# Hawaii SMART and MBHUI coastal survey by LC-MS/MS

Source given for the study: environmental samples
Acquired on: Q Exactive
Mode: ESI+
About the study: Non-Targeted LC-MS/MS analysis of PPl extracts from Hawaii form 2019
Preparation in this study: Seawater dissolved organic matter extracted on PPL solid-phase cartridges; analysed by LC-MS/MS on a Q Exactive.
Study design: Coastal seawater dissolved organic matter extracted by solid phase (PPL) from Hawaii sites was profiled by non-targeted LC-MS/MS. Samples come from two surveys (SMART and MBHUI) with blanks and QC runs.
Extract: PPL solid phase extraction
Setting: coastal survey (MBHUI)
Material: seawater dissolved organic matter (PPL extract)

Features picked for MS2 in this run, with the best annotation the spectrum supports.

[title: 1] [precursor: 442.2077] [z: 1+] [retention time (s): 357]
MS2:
187.1329|100 <C10H19O3+>
407.1710|81 <C21H27O8+ (loss of H2O + NH3)>
389.1567|63
361.1646|55 <C20H25O6+ (loss of CH7NO3)>
379.1765|47 <C20H27O7+ (loss of CH5NO2)>
343.1539|45
347.1487|39
425.1881|37
371.1472|27
389.2067|26 <C18H31NO8+•>
365.1587|25
329.1382|24
315.1597|23 <C19H23O4+>
107.0859|22 <C8H11+>
425.1388|22
157.1013|22 <C12H13+>
114.0918|22
301.1432|22
83.0497|22 <C5H7O+>
155.1069|21 <C9H15O2+>
269.1531|20
109.0653|20 <C7H9O+>
343.1908|20
97.0654|19 <C6H9O+>
333.1694|19
99.0446|19 <C5H7O2+>
407.1300|19
319.1533|19
Assignment: The ion is C21H32NO9+.

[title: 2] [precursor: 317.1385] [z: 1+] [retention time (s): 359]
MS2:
317.1388|100 <precursor>
131.0494|28 <C9H7O+>
258.2070|19
194.0815|18
189.0912|17 <C12H13O2+>
187.0756|16 <C12H11O2+>
173.0599|16 <C11H9O2+>
229.1334|16
148.0757|15
163.0751|13 <C10H11O2+>
271.1369|12
299.1311|12
166.0864|11
99.0446|11 <C5H7O2+>
299.1680|10
271.1659|10
101.0601|10 <C5H9O2+>
171.1168|9 <C13H15+>
107.0860|9 <C8H11+>
257.1188|8 <C16H17O3+ (loss of C2H4O2)>
105.0703|8 <C8H9+>
183.1170|8 <C14H15+>
211.1127|8 <C15H15O+>
197.1330|7 <C15H17+>
95.0863|7 <C7H11+>
215.1069|7 <C14H15O2+>
289.1533|7
197.0960|7 <C14H13O+>
Assignment: The ion is C18H21O5+.

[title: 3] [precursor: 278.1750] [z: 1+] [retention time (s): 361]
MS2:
278.1752|100 <precursor>
81.0705|81 <C6H9+>
109.0652|33 <C7H9O+>
170.1176|22 <C9H16NO2+>
79.0549|15 <C6H7+>
152.1071|14 <C9H14NO+>
107.0860|8 <C8H11+>
153.0914|4 <C9H13O2+>
110.0605|4 <C6H8NO+>
126.0915|4 <C7H12NO+>
260.1305|4
232.1682|3
124.1123|3
125.0963|3
135.0810|3
260.1654|2
232.1364|2
109.1017|2
218.1192|2
96.0449|2
111.0446|2
190.1232|2
93.0706|2
105.0701|1
108.0811|1
95.0498|1
91.0548|1
260.1996|1
Assignment: The ion is C16H24NO3+.

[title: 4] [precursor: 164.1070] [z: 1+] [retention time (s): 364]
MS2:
164.1070|100 <precursor>
119.0494|67 <C8H7O+ (loss of C2H7N)>
93.0704|10 <C7H9+ (loss of C3H5NO)>
91.0547|3 <C7H7+ (loss of C3H7NO)>
109.0652|3
136.0756|1
105.0702|1
118.0655|1
106.0373|1
Assignment: The ion is C10H14NO+.

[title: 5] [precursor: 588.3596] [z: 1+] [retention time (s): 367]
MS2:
201.1122|100 <C10H17O4+>
245.1383|20 <C12H21O5+>
89.0603|19 <C4H9O2+>
289.1647|12 <C14H25O6+>
133.0860|11 <C6H13O3+>
83.0863|7 <C6H11+>
183.1017|6 <C10H15O3+>
333.1902|5
99.0445|4 <C5H7O2+>
111.0804|4
553.3226|3
157.0865|3
377.2178|2
177.1120|2
95.0858|2
93.0703|2
227.1280|2
139.0752|2
421.2444|2
87.0445|2
165.0917|1
121.0647|1
175.0970|1
109.1015|1
465.2703|1
Assignment: Likely formula C26H50O13 ([M+NH4]+, ion C26H54NO13+).
Structure candidates for C26H50O13 [M+NH4]+, most likely first: O=C(CCCCCCC(=O)OCCOCCOCCOCCOCCO)OCCOCCOCCOCCO (in silico), p=0.19 | not listed, p=0.81
